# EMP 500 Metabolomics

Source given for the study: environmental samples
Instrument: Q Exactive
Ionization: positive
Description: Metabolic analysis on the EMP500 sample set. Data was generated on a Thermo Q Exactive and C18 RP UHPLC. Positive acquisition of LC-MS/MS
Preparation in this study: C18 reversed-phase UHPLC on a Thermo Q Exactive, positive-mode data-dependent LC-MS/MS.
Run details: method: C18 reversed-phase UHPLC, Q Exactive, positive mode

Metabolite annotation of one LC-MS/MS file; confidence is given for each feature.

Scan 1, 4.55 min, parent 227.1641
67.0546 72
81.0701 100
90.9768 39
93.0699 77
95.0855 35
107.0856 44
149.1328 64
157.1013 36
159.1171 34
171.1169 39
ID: Likely formula C13H22O3 ([M+H]+, ion C13H23O3+). (p = 0.76).
Fragment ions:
- 67.0546 C5H7+
- 81.0701 C6H9+
- 93.0699 C7H9+
- 95.0855 C7H11+
- 107.0856 C8H11+
- 149.1328 C11H17+ (C2H6O3 lost)
- 157.1013 C12H13+ (CH10O3 lost)
- 159.1171 C12H15+ (CH8O3 lost)

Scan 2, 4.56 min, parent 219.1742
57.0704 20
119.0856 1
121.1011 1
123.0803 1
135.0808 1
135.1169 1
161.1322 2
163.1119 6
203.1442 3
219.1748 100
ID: Ion formula C15H23O+; adduct and structure open. (p = 1.00).
Fragment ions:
- 57.0704 C4H9+
- 119.0856 C9H11+
- 121.1011 C9H13+ (C6H10O lost)
- 135.0808 C9H11O+ (C6H12 lost)
- 135.1169 C10H15+ (C5H8O lost)
- 161.1322 C12H17+ (C3H6O lost)
- 163.1119 C11H15O+ (C4H8 lost)
- 203.1442 C14H19O+ (CH4 lost)
- 219.1748 C15H23O+ precursor

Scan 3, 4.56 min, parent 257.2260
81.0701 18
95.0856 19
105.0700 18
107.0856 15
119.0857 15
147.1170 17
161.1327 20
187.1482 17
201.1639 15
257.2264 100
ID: Ion formula C19H29+; adduct and structure open. (p = 1.00).
Chance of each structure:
- Androstane-3,17-diol, CC12CCC3C(CCC4CC(O)CCC43C)C1CCC2O as [M+H-2H2O]+ (8%)
- CC12CCCC1C1CC=C3CC(O)CCC3(C)C1CC2 as [M+H-H2O]+ (8%)
- CC12CCCC=C1CCC1C2CCC2(C)C(O)CCC12 as [M+H-H2O]+ (8%)
- none of these (76%)
Fragment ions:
- 81.0701 C6H9+
- 95.0856 C7H11+
- 105.0700 C8H9+
- 107.0856 C8H11+
- 119.0857 C9H11+
- 147.1170 C11H15+
- 161.1327 C12H17+ (C7H12 lost)
- 187.1482 C14H19+ (C5H10 lost)
- 201.1639 C15H21+ (C4H8 lost)
- 257.2264 C19H29+ precursor

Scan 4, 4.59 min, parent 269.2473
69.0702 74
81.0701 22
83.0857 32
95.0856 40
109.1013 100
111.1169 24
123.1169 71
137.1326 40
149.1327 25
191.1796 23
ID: Likely formula C17H32O2 ([M+H]+, ion C17H33O2+). (p = 0.86).
Chance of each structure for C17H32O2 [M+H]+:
- CC(O)CC1C(C)(O)CCC2C(C)(C)CCCC21C (16%)
- none of these (84%)
Fragment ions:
- 69.0702 C5H9+
- 81.0701 C6H9+
- 83.0857 C6H11+
- 95.0856 C7H11+
- 109.1013 C8H13+
- 111.1169 C8H15+
- 123.1169 C9H15+
- 137.1326 C10H17+
- 191.1796 C14H23+ (C3H10O2 lost)

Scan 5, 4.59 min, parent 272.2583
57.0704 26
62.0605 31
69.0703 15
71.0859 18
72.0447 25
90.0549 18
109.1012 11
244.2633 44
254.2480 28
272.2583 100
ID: N-acylethanolamine; NAE 14:0; C16H33NO2; [M+H]+.
Fragment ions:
- 57.0704 C4H9+
- 62.0605 C2H8NO+
- 69.0703 C5H9+
- 71.0859 C5H11+
- 72.0447 C3H6NO+
- 90.0549 C3H8NO2+
- 109.1012 C8H13+
- 244.2633 C15H34NO+ (CO lost)
- 254.2480 C16H32NO+ (H2O lost)
- 272.2583 C16H34NO2+ precursor

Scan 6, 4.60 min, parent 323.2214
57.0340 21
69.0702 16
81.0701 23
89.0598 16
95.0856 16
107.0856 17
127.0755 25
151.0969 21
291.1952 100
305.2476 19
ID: Ion formula C19H31O4+; adduct and structure open. (p = 1.00).
Fragment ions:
- 57.0340 C3H5O+
- 69.0702 C5H9+
- 81.0701 C6H9+
- 95.0856 C7H11+
- 107.0856 C8H11+
- 127.0755 C7H11O2+
- 151.0969 C6H15O4+
- 291.1952 C18H27O3+ (CH4O lost)

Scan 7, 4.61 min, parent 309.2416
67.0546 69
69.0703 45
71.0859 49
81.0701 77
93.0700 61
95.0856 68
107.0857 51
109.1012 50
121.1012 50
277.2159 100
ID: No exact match. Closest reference: FA 18:3;O ([M+H]+ 295.2268), shifted by +14.0157 (+CH2). Ion C19H33O3+, neutral C19H32O3. Likely change: one more CH2 (methylated form or homolog). The link is tentative.
Fragment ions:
- 67.0546 C5H7+
- 69.0703 C5H9+
- 71.0859 C5H11+
- 81.0701 C6H9+
- 93.0700 C7H9+
- 95.0856 C7H11+
- 107.0857 C8H11+
- 109.1012 C8H13+
- 121.1012 C9H13+
- 277.2159 C18H29O2+ (CH4O lost)

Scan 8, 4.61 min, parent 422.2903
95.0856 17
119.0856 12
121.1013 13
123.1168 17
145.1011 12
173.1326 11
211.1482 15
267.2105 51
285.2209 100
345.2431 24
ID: Likely formula C24H36O5 ([M+NH4]+, ion C24H40NO5+). (p = 0.97).
Fragment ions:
- 95.0856 C7H11+
- 119.0856 C9H11+
- 121.1013 C9H13+
- 123.1168 C9H15+
- 145.1011 C11H13+
- 173.1326 C13H17+
- 211.1482 C16H19+
- 285.2209 C20H29O+
- 345.2431 C22H33O3+ (C2H7NO2 lost)

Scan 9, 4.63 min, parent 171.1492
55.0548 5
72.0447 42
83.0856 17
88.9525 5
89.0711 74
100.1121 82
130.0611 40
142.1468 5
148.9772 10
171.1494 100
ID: Likely formula C9H18N2O ([M+H]+, ion C9H19N2O+). (p = 0.92).
Fragment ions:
- 55.0548 C4H7+
- 72.0447 C3H6NO+ (C6H13N lost)
- 83.0856 C6H11+ (C3H8N2O lost)
- 89.0711 C3H9N2O+ (C6H10 lost)
- 100.1121 C6H14N+ (C3H5NO lost)
- 171.1494 C9H19N2O+ precursor

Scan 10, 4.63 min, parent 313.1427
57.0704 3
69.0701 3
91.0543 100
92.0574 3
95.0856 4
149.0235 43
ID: Ion formula C19H21O4+; adduct and structure open. Likely class: Benzene and substituted derivatives. (p = 1.00).
Fragment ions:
- 91.0543 C7H7+
- 149.0235 C8H5O3+

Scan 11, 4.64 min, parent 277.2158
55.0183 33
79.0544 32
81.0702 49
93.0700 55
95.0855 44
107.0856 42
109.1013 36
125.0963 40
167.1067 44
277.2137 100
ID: Unassigned.

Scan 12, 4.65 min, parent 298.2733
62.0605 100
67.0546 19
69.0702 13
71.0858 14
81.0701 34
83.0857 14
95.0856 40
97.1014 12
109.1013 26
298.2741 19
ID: N-acylethanolamine; NAE 16:1; C18H35NO2; [M+H]+. The chain is known only by its carbons and double bonds.
Fragment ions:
- 62.0605 C2H8NO+
- 67.0546 C5H7+
- 69.0702 C5H9+
- 71.0858 C5H11+
- 81.0701 C6H9+
- 83.0857 C6H11+
- 95.0856 C7H11+
- 97.1014 C7H13+
- 109.1013 C8H13+
- 298.2741 C18H36NO2+ precursor

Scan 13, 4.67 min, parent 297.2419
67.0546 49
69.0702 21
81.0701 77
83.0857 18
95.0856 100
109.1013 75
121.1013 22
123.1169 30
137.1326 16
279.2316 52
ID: Ion formula C18H33O3+; adduct and structure open. (p = 1.00).
Fragment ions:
- 67.0546 C5H7+
- 69.0702 C5H9+
- 81.0701 C6H9+
- 83.0857 C6H11+
- 95.0856 C7H11+
- 109.1013 C8H13+
- 121.1013 C9H13+
- 123.1169 C9H15+
- 137.1326 C10H17+
- 279.2316 C18H31O2+ (H2O lost)

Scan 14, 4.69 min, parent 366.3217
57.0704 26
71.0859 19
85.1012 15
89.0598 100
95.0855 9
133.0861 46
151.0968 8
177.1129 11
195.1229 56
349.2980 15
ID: Likely formula C19H40O5 ([M+NH4]+, ion C19H44NO5+). Likely class: Organooxygen compounds. (p = 0.97).
Chance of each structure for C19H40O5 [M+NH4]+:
- 2-[2-[2-(2-undecoxyethoxy)ethoxy]ethoxy]ethanol, CCCCCCCCCCCOCCOCCOCCOCCO (50%)
- 2-[2-[2-[2-(9-methyldecoxy)ethoxy]ethoxy]ethoxy]ethanol, CC(C)CCCCCCCCOCCOCCOCCOCCO (4%)
- none of these (46%)
Fragment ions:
- 57.0704 C4H9+
- 71.0859 C5H11+
- 85.1012 C6H13+
- 95.0855 C7H11+
- 151.0968 C6H15O4+
- 195.1229 C8H19O5+

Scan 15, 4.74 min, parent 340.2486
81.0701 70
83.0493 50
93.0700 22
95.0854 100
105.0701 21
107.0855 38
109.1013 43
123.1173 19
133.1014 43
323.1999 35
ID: Likely formula C19H30O4 ([M+NH4]+, ion C19H34NO4+). (p = 0.94).
Fragment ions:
- 81.0701 C6H9+
- 83.0493 C5H7O+
- 93.0700 C7H9+
- 95.0854 C7H11+
- 105.0701 C8H9+
- 107.0855 C8H11+
- 109.1013 C8H13+
- 123.1173 C9H15+
- 133.1014 C10H13+

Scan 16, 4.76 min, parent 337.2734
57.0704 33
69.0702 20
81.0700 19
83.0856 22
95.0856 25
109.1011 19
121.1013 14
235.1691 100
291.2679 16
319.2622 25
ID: Ion formula C21H37O3+; adduct and structure open. (p = 0.99).
Fragment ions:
- 57.0704 C4H9+
- 69.0702 C5H9+
- 81.0700 C6H9+
- 83.0856 C6H11+
- 95.0856 C7H11+
- 109.1011 C8H13+
- 121.1013 C9H13+
- 235.1691 C15H23O2+
- 291.2679 C20H35O+ (CH2O2 lost)
- 319.2622 C21H35O2+ (H2O lost)

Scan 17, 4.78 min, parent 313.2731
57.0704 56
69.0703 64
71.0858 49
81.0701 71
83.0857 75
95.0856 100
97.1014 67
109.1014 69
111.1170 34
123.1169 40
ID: Ion formula C19H37O3+; adduct and structure open. Likely class: Fatty Acyls. (p = 1.00).
Fragment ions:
- 57.0704 C4H9+
- 69.0703 C5H9+
- 71.0858 C5H11+
- 81.0701 C6H9+
- 83.0857 C6H11+
- 95.0856 C7H11+
- 97.1014 C7H13+
- 109.1014 C8H13+
- 111.1170 C8H15+
- 123.1169 C9H15+

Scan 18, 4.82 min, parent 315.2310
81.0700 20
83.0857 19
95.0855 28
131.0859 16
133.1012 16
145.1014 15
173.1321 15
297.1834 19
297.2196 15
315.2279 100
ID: No confident match or formula.

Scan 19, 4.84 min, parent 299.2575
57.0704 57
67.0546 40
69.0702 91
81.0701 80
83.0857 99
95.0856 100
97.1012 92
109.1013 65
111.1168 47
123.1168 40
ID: Ion formula C18H35O3+; adduct and structure open. (p = 1.00).
Fragment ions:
- 57.0704 C4H9+
- 67.0546 C5H7+
- 69.0702 C5H9+
- 81.0701 C6H9+
- 83.0857 C6H11+
- 95.0856 C7H11+
- 97.1012 C7H13+
- 109.1013 C8H13+
- 111.1168 C8H15+
- 123.1168 C9H15+

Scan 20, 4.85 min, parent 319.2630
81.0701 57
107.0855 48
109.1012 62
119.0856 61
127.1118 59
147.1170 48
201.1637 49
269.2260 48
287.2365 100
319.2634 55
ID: Ion formula C21H35O2+; adduct and structure open. (p = 1.00).
Fragment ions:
- 81.0701 C6H9+
- 107.0855 C8H11+
- 109.1012 C8H13+
- 119.0856 C9H11+
- 127.1118 C8H15O+
- 147.1170 C11H15+
- 201.1637 C15H21+
- 269.2260 C20H29+ (CH6O2 lost)
- 287.2365 C20H31O+ (CH4O lost)
- 319.2634 C21H35O2+ precursor

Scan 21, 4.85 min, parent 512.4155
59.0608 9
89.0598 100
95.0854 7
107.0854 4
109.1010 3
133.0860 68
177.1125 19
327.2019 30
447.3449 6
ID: Likely formula C26H54O8 ([M+NH4]+, ion C26H58NO8+). (p = 0.93).
Chance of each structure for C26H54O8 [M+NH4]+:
- Dodecylheptaglycol, CCCCCCCCCCCCOCCOCCOCCOCCOCCOCCOCCO (30%)
- CCCCCCCCCCC(C)OCCOCCOCCOCCOCCOCCOCCO (in silico) (5%)
- none of these (65%)
Fragment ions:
- 89.0598 C4H9O2+
- 95.0854 C7H11+
- 133.0860 C6H13O3+
- 177.1125 C8H17O4+
- 327.2019 C14H31O8+

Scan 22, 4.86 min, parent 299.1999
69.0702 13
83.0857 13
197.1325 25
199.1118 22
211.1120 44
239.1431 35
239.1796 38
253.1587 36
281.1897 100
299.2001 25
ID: Ion formula C20H27O2+; adduct and structure open. (p = 1.00).
Fragment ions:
- 69.0702 C5H9+
- 83.0857 C6H11+
- 197.1325 C15H17+
- 199.1118 C14H15O+
- 211.1120 C15H15O+ (C5H12O lost)
- 239.1431 C17H19O+ (C3H8O lost)
- 239.1796 C18H23+ (C2H4O2 lost)
- 253.1587 C18H21O+ (C2H6O lost)
- 281.1897 C20H25O+ (H2O lost)
- 299.2001 C20H27O2+ precursor

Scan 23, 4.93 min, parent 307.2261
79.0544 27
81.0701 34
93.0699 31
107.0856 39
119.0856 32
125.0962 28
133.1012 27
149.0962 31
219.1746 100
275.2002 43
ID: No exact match. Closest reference: FA 18:3;O2 ([M+H-H2O]+ 293.2111), shifted by +14.0157 (+CH2). That gives C19H31O3+. Suggests one more CH2 (methylated form or homolog). The scaffold is a hypothesis.
Fragment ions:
- 79.0544 C6H7+
- 81.0701 C6H9+
- 93.0699 C7H9+
- 107.0856 C8H11+
- 119.0856 C9H11+
- 125.0962 C8H13O+
- 133.1012 C10H13+
- 149.0962 C10H13O+
- 275.2002 C18H27O2+ (CH4O lost)

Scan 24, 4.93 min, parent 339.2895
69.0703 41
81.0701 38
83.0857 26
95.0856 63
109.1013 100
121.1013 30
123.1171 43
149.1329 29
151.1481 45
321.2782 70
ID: Ion formula C21H39O3+; adduct and structure open. (p = 0.99).
Fragment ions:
- 69.0703 C5H9+
- 81.0701 C6H9+
- 83.0857 C6H11+
- 95.0856 C7H11+
- 109.1013 C8H13+
- 121.1013 C9H13+
- 123.1171 C9H15+
- 149.1329 C11H17+
- 151.1481 C11H19+
- 321.2782 C21H37O2+ (H2O lost)

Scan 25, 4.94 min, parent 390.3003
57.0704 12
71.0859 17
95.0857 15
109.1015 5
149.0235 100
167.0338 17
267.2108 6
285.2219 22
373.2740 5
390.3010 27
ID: Formula only (level 4): C24H39NO3, [M+H]+.
Fragment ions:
- 57.0704 C4H9+
- 71.0859 C5H11+
- 95.0857 C7H11+
- 109.1015 C8H13+
- 149.0235 C8H5O3+
- 285.2219 C20H29O+
- 373.2740 C24H37O3+ (NH3 lost)
- 390.3010 C24H40NO3+ precursor

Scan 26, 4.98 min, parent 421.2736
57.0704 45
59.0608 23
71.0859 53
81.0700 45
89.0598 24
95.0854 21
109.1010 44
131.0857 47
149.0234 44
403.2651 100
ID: Unassigned.

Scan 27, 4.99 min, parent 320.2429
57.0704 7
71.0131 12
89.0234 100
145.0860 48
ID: Ion formula C16H34NO5+; adduct and structure open. (p = 0.99).
Fragment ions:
- 57.0704 C4H9+
- 71.0131 C3H3O2+
- 89.0234 C3H5O3+
- 145.0860 C7H13O3+

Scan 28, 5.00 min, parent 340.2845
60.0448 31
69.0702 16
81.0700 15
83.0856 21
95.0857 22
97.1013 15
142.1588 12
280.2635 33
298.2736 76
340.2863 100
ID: Likely formula C20H37NO3 ([M+H]+, ion C20H38NO3+). (p = 0.80).
Fragment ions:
- 60.0448 C2H6NO+
- 69.0702 C5H9+
- 81.0700 C6H9+
- 83.0856 C6H11+
- 95.0857 C7H11+
- 97.1013 C7H13+
- 142.1588 C9H20N+
- 280.2635 C18H34NO+ (C2H4O2 lost)
- 298.2736 C18H36NO2+ (C2H2O lost)
- 340.2863 C20H38NO3+ precursor

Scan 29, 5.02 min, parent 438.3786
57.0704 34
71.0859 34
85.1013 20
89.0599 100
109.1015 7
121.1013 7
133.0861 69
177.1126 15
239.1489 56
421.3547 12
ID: Likely formula C23H48O6 ([M+NH4]+, ion C23H52NO6+). Likely class: Organooxygen compounds. (p = 0.97).
Chance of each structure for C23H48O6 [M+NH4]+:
- 2-[2-[2-[2-(2-tridecoxyethoxy)ethoxy]ethoxy]ethoxy]ethanol, CCCCCCCCCCCCCOCCOCCOCCOCCOCCO (30%)
- none of these (70%)
Fragment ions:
- 57.0704 C4H9+
- 71.0859 C5H11+
- 85.1013 C6H13+
- 109.1015 C8H13+
- 121.1013 C9H13+
- 239.1489 C10H23O6+
- 421.3547 C23H49O6+ (NH3 lost)

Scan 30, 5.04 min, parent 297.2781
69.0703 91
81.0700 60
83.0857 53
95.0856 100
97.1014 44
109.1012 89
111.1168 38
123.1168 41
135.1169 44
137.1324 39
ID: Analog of FA 22:1; mass difference -42.0470, -C3H6. So [M+H]+ of C19H36O2. Probably C3H6 fewer (shorter chain); the site is not known. The formula is firmer than the structure.
Fragment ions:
- 69.0703 C5H9+
- 81.0700 C6H9+
- 83.0857 C6H11+
- 95.0856 C7H11+
- 97.1014 C7H13+
- 109.1012 C8H13+
- 111.1168 C8H15+
- 123.1168 C9H15+
- 135.1169 C10H15+
- 137.1324 C10H17+

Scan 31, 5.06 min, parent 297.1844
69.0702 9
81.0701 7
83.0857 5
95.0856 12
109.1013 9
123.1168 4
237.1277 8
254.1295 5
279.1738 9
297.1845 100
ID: Ion formula C20H25O2+; adduct and structure open. (p = 1.00).
Fragment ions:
- 69.0702 C5H9+
- 81.0701 C6H9+
- 83.0857 C6H11+
- 95.0856 C7H11+
- 109.1013 C8H13+
- 123.1168 C9H15+
- 237.1277 C17H17O+ (C3H8O lost)
- 254.1295 C17H18O2+•
- 279.1738 C20H23O+ (H2O lost)
- 297.1845 C20H25O2+ precursor

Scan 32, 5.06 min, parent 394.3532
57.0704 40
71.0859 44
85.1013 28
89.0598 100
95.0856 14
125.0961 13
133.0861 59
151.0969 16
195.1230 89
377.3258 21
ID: Likely formula C21H44O5 ([M+NH4]+, ion C21H48NO5+). Likely class: Organooxygen compounds. (p = 0.95).
Chance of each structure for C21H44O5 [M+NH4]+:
- 2-[2-[2-(2-tridecoxyethoxy)ethoxy]ethoxy]ethanol, CCCCCCCCCCCCCOCCOCCOCCOCCO (30%)
- 2-[2-[2-[2-(11-methyldodecoxy)ethoxy]ethoxy]ethoxy]ethanol, CC(C)CCCCCCCCCCOCCOCCOCCOCCO (5%)
- none of these (65%)
Fragment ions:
- 57.0704 C4H9+
- 71.0859 C5H11+
- 85.1013 C6H13+
- 95.0856 C7H11+
- 125.0961 C8H13O+
- 151.0969 C6H15O4+
- 195.1230 C8H19O5+
- 377.3258 C21H45O5+ (NH3 lost)

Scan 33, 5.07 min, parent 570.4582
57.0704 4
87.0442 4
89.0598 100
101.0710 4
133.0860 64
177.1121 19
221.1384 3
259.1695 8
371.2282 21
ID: Likely formula C29H60O9 ([M+NH4]+, ion C29H64NO9+). Likely class: Organooxygen compounds. (p = 0.96).
Chance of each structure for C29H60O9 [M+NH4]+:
- CCCCCCCCCCCC(C)OCCOCCOCCOCCOCCOCCOCCOCCO (26%)
- CCCCCCCCCCCCCOCCOCCOCCOCCOCCOCCOCCOCCO (14%)
- CCCCCCCCCCC(CC)OCCOCCOCCOCCOCCOCCOCCOCCO (in silico) (4%)
- CCCCCCC(CCCCCC)OCCOCCOCCOCCOCCOCCOCCOCCO (in silico) (3%)
- none of these (53%)
Fragment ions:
- 89.0598 C4H9O2+
- 133.0860 C6H13O3+
- 177.1121 C8H17O4+
- 259.1695 C17H23O2+
- 371.2282 C16H35O9+

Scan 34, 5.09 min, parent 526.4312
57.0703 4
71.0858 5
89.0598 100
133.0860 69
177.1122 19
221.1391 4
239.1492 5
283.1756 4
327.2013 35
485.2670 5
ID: Likely formula C27H56O8 ([M+NH4]+, ion C27H60NO8+). Likely class: Organooxygen compounds. (p = 0.98).
Chance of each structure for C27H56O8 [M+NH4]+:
- CCCCCCCCCCCCCOCCOCCOCCOCCOCCOCCOCCO (19%)
- CCCCCCCCCCCC(C)OCCOCCOCCOCCOCCOCCOCCO (in silico) (10%)
- none of these (71%)
Fragment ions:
- 57.0703 C4H9+
- 71.0858 C5H11+
- 239.1492 C10H23O6+
- 283.1756 C12H27O7+
- 327.2013 C14H31O8+

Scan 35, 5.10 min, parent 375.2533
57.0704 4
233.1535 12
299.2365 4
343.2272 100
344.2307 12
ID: Likely formula C23H34O4 ([M+H]+, ion C23H35O4+). Likely class: Organooxygen compounds. (p = 0.97).
Chance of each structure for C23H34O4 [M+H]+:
- COC(=O)C1CCCCC1C(=O)c1cc(C(C)(C)C)c(O)c(C(C)(C)C)c1 (in silico) (10%)
- none of these (90%)
Fragment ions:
- 233.1535 C15H21O2+
- 299.2365 C21H31O+ (C2H4O3 lost)
- 343.2272 C22H31O3+ (CH4O lost)

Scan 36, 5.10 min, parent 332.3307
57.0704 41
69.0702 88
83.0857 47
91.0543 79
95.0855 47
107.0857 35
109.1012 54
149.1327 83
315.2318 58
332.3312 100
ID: Ion formula C23H42N+; adduct and structure open. (p = 1.00).
Fragment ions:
- 57.0704 C4H9+
- 69.0702 C5H9+
- 83.0857 C6H11+
- 91.0543 C7H7+
- 95.0855 C7H11+
- 107.0857 C8H11+
- 109.1012 C8H13+
- 149.1327 C11H17+
- 332.3312 C23H42N+ precursor

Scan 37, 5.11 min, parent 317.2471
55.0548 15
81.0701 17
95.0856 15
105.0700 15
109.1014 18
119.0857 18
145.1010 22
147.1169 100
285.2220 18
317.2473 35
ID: Likely formula C21H32O2 ([M+H]+, ion C21H33O2+). (p = 0.84).
Fragment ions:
- 55.0548 C4H7+
- 81.0701 C6H9+
- 95.0856 C7H11+
- 105.0700 C8H9+
- 109.1014 C8H13+
- 119.0857 C9H11+
- 145.1010 C11H13+
- 147.1169 C11H15+
- 285.2220 C20H29O+ (CH4O lost)
- 317.2473 C21H33O2+ precursor

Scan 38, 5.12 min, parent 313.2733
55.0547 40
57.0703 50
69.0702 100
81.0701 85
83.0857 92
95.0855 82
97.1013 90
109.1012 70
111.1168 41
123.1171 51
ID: Ion formula C19H37O3+; adduct and structure open. Likely class: Fatty Acyls. (p = 1.00).
Fragment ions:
- 55.0547 C4H7+
- 57.0703 C4H9+
- 69.0702 C5H9+
- 81.0701 C6H9+
- 83.0857 C6H11+
- 95.0855 C7H11+
- 97.1013 C7H13+
- 109.1012 C8H13+
- 111.1168 C8H15+
- 123.1171 C9H15+
